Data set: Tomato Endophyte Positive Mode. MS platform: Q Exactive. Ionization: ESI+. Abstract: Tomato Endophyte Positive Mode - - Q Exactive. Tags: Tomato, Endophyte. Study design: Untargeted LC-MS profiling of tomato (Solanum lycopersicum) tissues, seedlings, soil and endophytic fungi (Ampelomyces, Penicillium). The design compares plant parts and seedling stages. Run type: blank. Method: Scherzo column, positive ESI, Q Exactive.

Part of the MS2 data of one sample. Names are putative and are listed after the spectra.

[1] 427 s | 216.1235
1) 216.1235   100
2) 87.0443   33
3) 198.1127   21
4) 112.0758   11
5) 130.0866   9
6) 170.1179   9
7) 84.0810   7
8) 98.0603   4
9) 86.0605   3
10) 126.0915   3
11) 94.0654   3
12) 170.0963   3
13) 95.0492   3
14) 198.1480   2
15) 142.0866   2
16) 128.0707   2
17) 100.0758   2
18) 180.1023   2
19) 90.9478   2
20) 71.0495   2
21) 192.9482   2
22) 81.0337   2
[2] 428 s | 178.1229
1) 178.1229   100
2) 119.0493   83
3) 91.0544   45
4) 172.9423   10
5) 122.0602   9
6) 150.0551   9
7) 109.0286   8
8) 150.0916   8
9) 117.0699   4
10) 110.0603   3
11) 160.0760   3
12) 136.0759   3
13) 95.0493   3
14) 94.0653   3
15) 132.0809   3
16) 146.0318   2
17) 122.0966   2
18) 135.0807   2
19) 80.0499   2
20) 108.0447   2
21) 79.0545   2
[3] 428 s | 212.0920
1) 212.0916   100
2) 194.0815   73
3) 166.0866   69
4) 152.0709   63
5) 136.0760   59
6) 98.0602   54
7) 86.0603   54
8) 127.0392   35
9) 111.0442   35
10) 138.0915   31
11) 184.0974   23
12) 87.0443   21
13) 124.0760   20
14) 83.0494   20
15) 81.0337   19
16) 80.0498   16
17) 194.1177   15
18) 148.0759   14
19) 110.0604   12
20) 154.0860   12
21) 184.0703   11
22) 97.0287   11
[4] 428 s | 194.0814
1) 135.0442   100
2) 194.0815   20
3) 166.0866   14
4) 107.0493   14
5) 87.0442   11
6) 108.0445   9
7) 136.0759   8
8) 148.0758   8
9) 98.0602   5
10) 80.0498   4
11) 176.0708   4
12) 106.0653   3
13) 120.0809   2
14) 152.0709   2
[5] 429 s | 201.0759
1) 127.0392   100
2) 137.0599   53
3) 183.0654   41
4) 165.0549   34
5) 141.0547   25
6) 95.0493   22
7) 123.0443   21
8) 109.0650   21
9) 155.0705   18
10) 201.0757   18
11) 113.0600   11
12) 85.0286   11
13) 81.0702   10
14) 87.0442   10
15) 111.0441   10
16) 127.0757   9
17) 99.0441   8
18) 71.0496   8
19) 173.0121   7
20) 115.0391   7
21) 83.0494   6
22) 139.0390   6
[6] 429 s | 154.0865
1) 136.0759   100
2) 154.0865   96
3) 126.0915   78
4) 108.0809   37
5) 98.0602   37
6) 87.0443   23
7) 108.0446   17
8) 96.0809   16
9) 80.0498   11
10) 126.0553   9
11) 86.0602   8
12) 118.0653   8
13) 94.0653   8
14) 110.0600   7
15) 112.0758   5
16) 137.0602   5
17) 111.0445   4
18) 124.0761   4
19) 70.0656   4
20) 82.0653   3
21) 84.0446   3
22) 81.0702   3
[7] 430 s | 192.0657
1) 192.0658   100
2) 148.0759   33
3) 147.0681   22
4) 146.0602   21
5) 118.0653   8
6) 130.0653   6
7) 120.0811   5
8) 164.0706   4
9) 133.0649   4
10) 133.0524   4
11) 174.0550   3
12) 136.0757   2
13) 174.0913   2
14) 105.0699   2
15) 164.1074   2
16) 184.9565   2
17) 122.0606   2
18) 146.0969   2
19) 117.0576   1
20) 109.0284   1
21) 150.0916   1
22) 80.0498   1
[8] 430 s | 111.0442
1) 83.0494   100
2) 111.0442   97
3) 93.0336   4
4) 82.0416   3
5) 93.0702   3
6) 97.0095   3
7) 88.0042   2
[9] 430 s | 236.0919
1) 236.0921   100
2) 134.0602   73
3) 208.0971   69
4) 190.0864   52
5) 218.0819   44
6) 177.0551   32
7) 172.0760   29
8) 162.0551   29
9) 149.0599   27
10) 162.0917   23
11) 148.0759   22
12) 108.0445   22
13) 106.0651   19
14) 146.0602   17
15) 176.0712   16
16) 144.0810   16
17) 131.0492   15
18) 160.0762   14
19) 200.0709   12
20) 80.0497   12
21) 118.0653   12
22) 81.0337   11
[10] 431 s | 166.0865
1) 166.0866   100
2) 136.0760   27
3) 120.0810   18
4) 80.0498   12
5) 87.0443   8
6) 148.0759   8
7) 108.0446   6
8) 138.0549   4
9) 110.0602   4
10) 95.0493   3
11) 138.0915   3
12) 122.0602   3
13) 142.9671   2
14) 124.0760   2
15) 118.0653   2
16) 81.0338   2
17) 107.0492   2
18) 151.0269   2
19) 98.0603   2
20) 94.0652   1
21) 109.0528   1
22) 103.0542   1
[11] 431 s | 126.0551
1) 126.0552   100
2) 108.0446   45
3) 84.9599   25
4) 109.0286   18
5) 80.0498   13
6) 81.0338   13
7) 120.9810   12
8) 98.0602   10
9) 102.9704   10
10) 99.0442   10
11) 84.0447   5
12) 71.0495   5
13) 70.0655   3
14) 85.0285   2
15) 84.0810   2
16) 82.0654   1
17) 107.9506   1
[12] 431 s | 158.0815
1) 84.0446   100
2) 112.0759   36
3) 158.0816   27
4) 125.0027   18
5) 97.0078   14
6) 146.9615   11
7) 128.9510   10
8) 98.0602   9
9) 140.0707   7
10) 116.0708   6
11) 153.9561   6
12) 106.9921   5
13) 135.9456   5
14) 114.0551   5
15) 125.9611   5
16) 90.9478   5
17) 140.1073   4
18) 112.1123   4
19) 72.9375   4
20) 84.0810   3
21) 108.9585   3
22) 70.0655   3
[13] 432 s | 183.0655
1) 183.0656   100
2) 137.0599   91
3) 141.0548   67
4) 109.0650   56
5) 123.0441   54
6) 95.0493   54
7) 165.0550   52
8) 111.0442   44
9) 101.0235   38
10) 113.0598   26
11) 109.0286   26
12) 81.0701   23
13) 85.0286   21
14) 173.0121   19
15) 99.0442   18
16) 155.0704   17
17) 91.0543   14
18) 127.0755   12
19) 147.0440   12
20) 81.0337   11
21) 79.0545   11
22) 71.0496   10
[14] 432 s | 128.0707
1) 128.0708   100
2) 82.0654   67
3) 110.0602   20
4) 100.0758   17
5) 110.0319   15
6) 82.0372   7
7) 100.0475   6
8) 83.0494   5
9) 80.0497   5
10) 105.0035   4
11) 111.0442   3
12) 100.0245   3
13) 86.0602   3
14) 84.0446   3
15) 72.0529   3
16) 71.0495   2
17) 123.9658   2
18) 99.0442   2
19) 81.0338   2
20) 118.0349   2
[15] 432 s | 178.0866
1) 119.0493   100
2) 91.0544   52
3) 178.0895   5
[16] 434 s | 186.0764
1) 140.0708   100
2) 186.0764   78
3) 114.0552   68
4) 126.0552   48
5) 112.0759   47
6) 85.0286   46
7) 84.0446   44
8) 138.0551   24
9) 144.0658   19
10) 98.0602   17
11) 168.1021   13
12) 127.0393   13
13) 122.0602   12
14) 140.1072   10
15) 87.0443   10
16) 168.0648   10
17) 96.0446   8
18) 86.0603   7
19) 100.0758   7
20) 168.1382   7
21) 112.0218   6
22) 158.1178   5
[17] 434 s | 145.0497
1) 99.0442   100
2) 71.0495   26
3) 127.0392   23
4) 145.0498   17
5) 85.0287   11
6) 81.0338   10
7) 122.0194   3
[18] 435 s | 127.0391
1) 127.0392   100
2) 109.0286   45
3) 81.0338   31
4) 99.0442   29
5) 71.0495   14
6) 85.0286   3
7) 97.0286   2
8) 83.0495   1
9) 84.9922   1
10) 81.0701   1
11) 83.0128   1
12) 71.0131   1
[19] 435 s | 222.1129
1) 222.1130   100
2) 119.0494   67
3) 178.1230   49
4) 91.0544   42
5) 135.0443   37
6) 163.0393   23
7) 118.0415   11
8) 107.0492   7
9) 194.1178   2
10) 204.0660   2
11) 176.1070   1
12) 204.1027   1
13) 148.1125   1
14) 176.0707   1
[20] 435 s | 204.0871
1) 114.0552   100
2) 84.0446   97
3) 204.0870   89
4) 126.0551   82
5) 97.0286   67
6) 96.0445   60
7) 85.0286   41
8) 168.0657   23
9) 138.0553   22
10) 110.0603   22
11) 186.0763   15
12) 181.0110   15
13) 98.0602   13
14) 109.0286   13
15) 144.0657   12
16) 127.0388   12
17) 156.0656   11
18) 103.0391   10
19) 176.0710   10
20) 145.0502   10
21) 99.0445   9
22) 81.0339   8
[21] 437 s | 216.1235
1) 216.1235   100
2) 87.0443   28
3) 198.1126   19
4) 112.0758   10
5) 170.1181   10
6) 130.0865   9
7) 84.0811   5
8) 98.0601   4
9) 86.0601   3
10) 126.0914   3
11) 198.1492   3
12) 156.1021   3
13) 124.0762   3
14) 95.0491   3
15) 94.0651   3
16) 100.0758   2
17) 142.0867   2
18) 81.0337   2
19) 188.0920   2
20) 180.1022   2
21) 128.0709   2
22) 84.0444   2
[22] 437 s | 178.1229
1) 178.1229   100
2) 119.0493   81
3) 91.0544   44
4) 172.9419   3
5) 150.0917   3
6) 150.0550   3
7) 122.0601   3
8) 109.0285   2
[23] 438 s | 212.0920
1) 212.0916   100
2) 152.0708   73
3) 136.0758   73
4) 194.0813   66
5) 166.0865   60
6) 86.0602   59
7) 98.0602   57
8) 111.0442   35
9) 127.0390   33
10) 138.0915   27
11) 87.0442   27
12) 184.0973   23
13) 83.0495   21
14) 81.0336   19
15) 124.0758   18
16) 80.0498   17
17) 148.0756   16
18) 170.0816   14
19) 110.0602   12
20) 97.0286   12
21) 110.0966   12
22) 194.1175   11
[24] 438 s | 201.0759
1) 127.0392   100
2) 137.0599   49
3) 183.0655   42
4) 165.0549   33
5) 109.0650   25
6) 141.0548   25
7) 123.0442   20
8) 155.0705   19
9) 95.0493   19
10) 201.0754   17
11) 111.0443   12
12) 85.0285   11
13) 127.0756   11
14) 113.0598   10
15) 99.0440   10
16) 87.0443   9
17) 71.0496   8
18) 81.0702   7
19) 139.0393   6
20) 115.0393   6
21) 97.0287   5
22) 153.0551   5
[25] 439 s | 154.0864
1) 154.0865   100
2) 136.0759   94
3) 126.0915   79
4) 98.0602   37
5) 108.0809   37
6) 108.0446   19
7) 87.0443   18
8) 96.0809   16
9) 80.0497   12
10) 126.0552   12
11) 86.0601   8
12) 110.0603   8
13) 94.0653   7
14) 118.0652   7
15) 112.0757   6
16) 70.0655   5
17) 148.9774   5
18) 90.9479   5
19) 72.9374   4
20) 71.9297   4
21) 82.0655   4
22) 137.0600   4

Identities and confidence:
1 (216.1235): Ion C10H18NO4+, likely [M+H]+ of C10H17NO4; structure open.
Peak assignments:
71.0495 C4H7O+
81.0337 C5H5O+
84.0810 C5H10N+
86.0605 C4H8NO+
87.0443 C4H7O2+
94.0654 C6H8N+
95.0492 C6H7O+
98.0603 C5H8NO+
100.0758 C5H10NO+
112.0758 C6H10NO+
126.0915 C7H12NO+
128.0707 C6H10NO2+
130.0866 C6H12NO2+
142.0866 C7H12NO2+
170.1179 C9H16NO2+
180.1023 C10H14NO2+
198.1127 C10H16NO3+
216.1235 precursor
2 (178.1229): The ion is C11H16NO+. Estimated probability 1.00.
Peak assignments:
91.0544 C7H7+
110.0603 C6H8NO+
117.0699 C9H9+
119.0493 C8H7O+
122.0602 C7H8NO+
136.0759 C8H10NO+
150.0916 C9H12NO+
178.1229 precursor
3 (212.0920): The ion is C10H14NO4+. Estimated probability 0.99.
Peak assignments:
80.0498 C5H6N+
81.0337 C5H5O+
83.0494 C5H7O+
86.0603 C4H8NO+
87.0443 C4H7O2+
97.0287 C5H5O2+
98.0602 C5H8NO+
110.0604 C6H8NO+
111.0442 C6H7O2+
124.0760 C7H10NO+
127.0392 C6H7O3+
136.0760 C8H10NO+
138.0915 C8H12NO+
148.0759 C9H10NO+
152.0709 C8H10NO2+
154.0860 C8H12NO2+
166.0866 C9H12NO2+
184.0974 C9H14NO3+
194.0815 C10H12NO3+
212.0916 precursor
4 (194.0814): The ion is C10H12NO3+.
Peak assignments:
87.0442 C4H7O2+
98.0602 C5H8NO+
107.0493 C7H7O+
108.0445 C6H6NO+
135.0442 C8H7O2+
136.0759 C8H10NO+
148.0758 C9H10NO+
166.0866 C9H12NO2+
194.0815 precursor
5 (201.0759): The ion is C9H13O5+.
Peak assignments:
71.0496 C4H7O+
81.0702 C6H9+
83.0494 C5H7O+
85.0286 C4H5O2+
87.0442 C4H7O2+
95.0493 C6H7O+
99.0441 C5H7O2+
109.0650 C7H9O+
111.0441 C6H7O2+
113.0600 C6H9O2+
115.0391 C5H7O3+
123.0443 C7H7O2+
127.0392 C6H7O3+
127.0757 C7H11O2+
137.0599 C8H9O2+
139.0390 C7H7O3+
141.0547 C7H9O3+
155.0705 C8H11O3+
165.0549 C9H9O3+
183.0654 C9H11O4+
201.0757 precursor
6 (154.0865): The ion is C8H12NO2+. Estimated probability 1.00.
Peak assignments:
80.0498 C5H6N+
86.0602 C4H8NO+
87.0443 C4H7O2+
94.0653 C6H8N+
96.0809 C6H10N+
98.0602 C5H8NO+
108.0446 C6H6NO+
108.0809 C7H10N+
110.0600 C6H8NO+
111.0445 C6H7O2+
112.0758 C6H10NO+
118.0653 C8H8N+
124.0761 C7H10NO+
126.0553 C6H8NO2+
126.0915 C7H12NO+
136.0759 C8H10NO+
137.0602 C8H9O2+
154.0865 precursor
7 (192.0657): Ion C10H10NO3+, likely [M+H]+ of C10H9NO3; structure open.
Peak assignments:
105.0699 C8H9+
109.0284 C6H5O2+
118.0653 C8H8N+
120.0811 C8H10N+
122.0606 C7H8NO+
130.0653 C9H8N+
133.0524 C8H7NO+•
133.0649 C9H9O+
136.0757 C8H10NO+
146.0602 C9H8NO+
147.0681 C9H9NO+•
148.0759 C9H10NO+
164.0706 C9H10NO2+
174.0550 C10H8NO2+
192.0658 precursor
8 (111.0442): The ion is C6H7O2+. Estimated probability 1.00.
Peak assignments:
83.0494 C5H7O+
111.0442 precursor
9 (236.0919): The ion is C12H14NO4+. Estimated probability 0.99.
Peak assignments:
80.0497 C5H6N+
81.0337 C5H5O+
106.0651 C7H8N+
108.0445 C6H6NO+
118.0653 C8H8N+
131.0492 C9H7O+
134.0602 C8H8NO+
144.0810 C10H10N+
146.0602 C9H8NO+
148.0759 C9H10NO+
149.0599 C9H9O2+
160.0762 C10H10NO+
162.0551 C9H8NO2+
162.0917 C10H12NO+
172.0760 C11H10NO+
176.0712 C10H10NO2+
177.0551 C10H9O3+
190.0864 C11H12NO2+
200.0709 C12H10NO2+
208.0971 C11H14NO3+
218.0819 C12H12NO3+
236.0921 precursor
10 (166.0865): The ion is C9H12NO2+.
Peak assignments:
80.0498 C5H6N+
81.0338 C5H5O+
87.0443 C4H7O2+
94.0652 C6H8N+
95.0493 C6H7O+
98.0603 C5H8NO+
103.0542 C8H7+
107.0492 C7H7O+
108.0446 C6H6NO+
110.0602 C6H8NO+
118.0653 C8H8N+
120.0810 C8H10N+
122.0602 C7H8NO+
124.0760 C7H10NO+
136.0760 C8H10NO+
138.0549 C7H8NO2+
138.0915 C8H12NO+
148.0759 C9H10NO+
166.0866 precursor
11 (126.0551): The ion is C6H8NO2+. Estimated probability 1.00. May be an in-source fragment of 16.
Peak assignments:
70.0655 C4H8N+
71.0495 C4H7O+
80.0498 C5H6N+
81.0338 C5H5O+
84.0447 C4H6NO+
85.0285 C4H5O2+
98.0602 C5H8NO+
99.0442 C5H7O2+
108.0446 C6H6NO+
109.0286 C6H5O2+
126.0552 precursor
12 (158.0815): The ion is C7H12NO3+. Estimated probability 0.99.
Peak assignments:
84.0446 C4H6NO+
98.0602 C5H8NO+
112.0759 C6H10NO+
114.0551 C5H8NO2+
116.0708 C5H10NO2+
140.0707 C7H10NO2+
158.0816 precursor
13 (183.0655): The ion is C9H11O4+.
Peak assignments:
71.0496 C4H7O+
79.0545 C6H7+
81.0337 C5H5O+
81.0701 C6H9+
85.0286 C4H5O2+
91.0543 C7H7+
95.0493 C6H7O+
99.0442 C5H7O2+
101.0235 C4H5O3+
109.0286 C6H5O2+
109.0650 C7H9O+
111.0442 C6H7O2+
113.0598 C6H9O2+
123.0441 C7H7O2+
127.0755 C7H11O2+
137.0599 C8H9O2+
141.0548 C7H9O3+
147.0440 C9H7O2+
155.0704 C8H11O3+
165.0550 C9H9O3+
183.0656 precursor
14 (128.0707): The ion is C6H10NO2+.
Peak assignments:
80.0497 C5H6N+
82.0654 C5H8N+
83.0494 C5H7O+
84.0446 C4H6NO+
86.0602 C4H8NO+
100.0758 C5H10NO+
110.0602 C6H8NO+
111.0442 C6H7O2+
128.0708 precursor
15 (178.0866): The ion is C10H12NO2+. Estimated probability 0.99.
Peak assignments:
91.0544 C7H7+
119.0493 C8H7O+
16 (186.0764): The ion is C8H12NO4+.
Peak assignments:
84.0446 C4H6NO+
85.0286 C4H5O2+
86.0603 C4H8NO+
87.0443 C4H7O2+
96.0446 C5H6NO+
98.0602 C5H8NO+
100.0758 C5H10NO+
112.0759 C6H10NO+
114.0552 C5H8NO2+
122.0602 C7H8NO+
126.0552 C6H8NO2+
127.0393 C6H7O3+
138.0551 C7H8NO2+
140.0708 C7H10NO2+
144.0658 C6H10NO3+
168.0648 C8H10NO3+
186.0764 precursor
17 (145.0497): The ion is C6H9O4+. Estimated probability 1.00.
Peak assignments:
71.0495 C4H7O+
81.0338 C5H5O+
85.0287 C4H5O2+
99.0442 C5H7O2+
127.0392 C6H7O3+
145.0498 precursor
18 (127.0391): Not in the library, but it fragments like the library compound (Cc1cc(O)c(C)o1) offset by +13.9793 = +O -H2. Formula C6H6O3, [M+H]+. Suggests CH2 oxidized to a carbonyl. The formula is firmer than the structure. Co-elutes with 17, which gives this ion as a fragment: possibly formed in the source.
Peak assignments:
71.0131 C3H3O2+
71.0495 C4H7O+
81.0338 C5H5O+
83.0128 C4H3O2+
84.9922 C3HO3+
85.0286 C4H5O2+
99.0442 C5H7O2+
109.0286 C6H5O2+
127.0392 precursor
19 (222.1129): The ion is C12H16NO3+.
Peak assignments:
91.0544 C7H7+
107.0492 C7H7O+
118.0415 C8H6O+•
119.0494 C8H7O+
135.0443 C8H7O2+
163.0393 C9H7O3+
178.1230 C11H16NO+
222.1130 precursor
20 (204.0871): The ion is C8H14NO5+. Likely class: Organooxygen compounds.
Peak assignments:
81.0339 C5H5O+
84.0446 C4H6NO+
85.0286 C4H5O2+
96.0445 C5H6NO+
97.0286 C5H5O2+
98.0602 C5H8NO+
99.0445 C5H7O2+
103.0391 C4H7O3+
109.0286 C6H5O2+
110.0603 C6H8NO+
114.0552 C5H8NO2+
126.0551 C6H8NO2+
127.0388 C6H7O3+
138.0553 C7H8NO2+
144.0657 C6H10NO3+
145.0502 C6H9O4+
156.0656 C7H10NO3+
168.0657 C8H10NO3+
186.0763 C8H12NO4+
204.0870 precursor
Possible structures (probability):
CC1=NC2C(O1)OC(CO)C(O)C2O as [M+H]+, p=0.20
N-acetylglucosamine, CC(=O)NC1C(O)OC(CO)C(O)C1O as [M+H-H2O]+, p=0.05
not listed, p=0.75
21 (216.1235): Ion C10H18NO4+, likely [M+H]+ of C10H17NO4; structure open.
Peak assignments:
81.0337 C5H5O+
84.0444 C4H6NO+
84.0811 C5H10N+
86.0601 C4H8NO+
87.0443 C4H7O2+
94.0651 C6H8N+
95.0491 C6H7O+
98.0601 C5H8NO+
100.0758 C5H10NO+
112.0758 C6H10NO+
124.0762 C7H10NO+
126.0914 C7H12NO+
128.0709 C6H10NO2+
130.0865 C6H12NO2+
142.0867 C7H12NO2+
156.1021 C8H14NO2+
170.1181 C9H16NO2+
180.1022 C10H14NO2+
188.0920 C8H14NO4+
198.1126 C10H16NO3+
216.1235 precursor
22 (178.1229): The ion is C11H16NO+.
Peak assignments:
91.0544 C7H7+
119.0493 C8H7O+
178.1229 precursor
23 (212.0920): The ion is C10H14NO4+. Estimated probability 0.99.
Peak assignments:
80.0498 C5H6N+
81.0336 C5H5O+
83.0495 C5H7O+
86.0602 C4H8NO+
87.0442 C4H7O2+
97.0286 C5H5O2+
98.0602 C5H8NO+
110.0602 C6H8NO+
110.0966 C7H12N+
111.0442 C6H7O2+
124.0758 C7H10NO+
127.0390 C6H7O3+
136.0758 C8H10NO+
138.0915 C8H12NO+
148.0756 C9H10NO+
152.0708 C8H10NO2+
166.0865 C9H12NO2+
170.0816 C8H12NO3+
184.0973 C9H14NO3+
194.0813 C10H12NO3+
212.0916 precursor
24 (201.0759): The ion is C9H13O5+.
Peak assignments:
71.0496 C4H7O+
81.0702 C6H9+
85.0285 C4H5O2+
87.0443 C4H7O2+
95.0493 C6H7O+
97.0287 C5H5O2+
99.0440 C5H7O2+
109.0650 C7H9O+
111.0443 C6H7O2+
113.0598 C6H9O2+
115.0393 C5H7O3+
123.0442 C7H7O2+
127.0392 C6H7O3+
127.0756 C7H11O2+
137.0599 C8H9O2+
139.0393 C7H7O3+
141.0548 C7H9O3+
153.0551 C8H9O3+
155.0705 C8H11O3+
165.0549 C9H9O3+
183.0655 C9H11O4+
201.0754 precursor
25 (154.0864): The ion is C8H12NO2+. Estimated probability 1.00.
Peak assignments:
70.0655 C4H8N+
80.0497 C5H6N+
86.0601 C4H8NO+
87.0443 C4H7O2+
94.0653 C6H8N+
96.0809 C6H10N+
98.0602 C5H8NO+
108.0446 C6H6NO+
108.0809 C7H10N+
110.0603 C6H8NO+
112.0757 C6H10NO+
118.0652 C8H8N+
126.0552 C6H8NO2+
126.0915 C7H12NO+
136.0759 C8H10NO+
154.0865 precursor
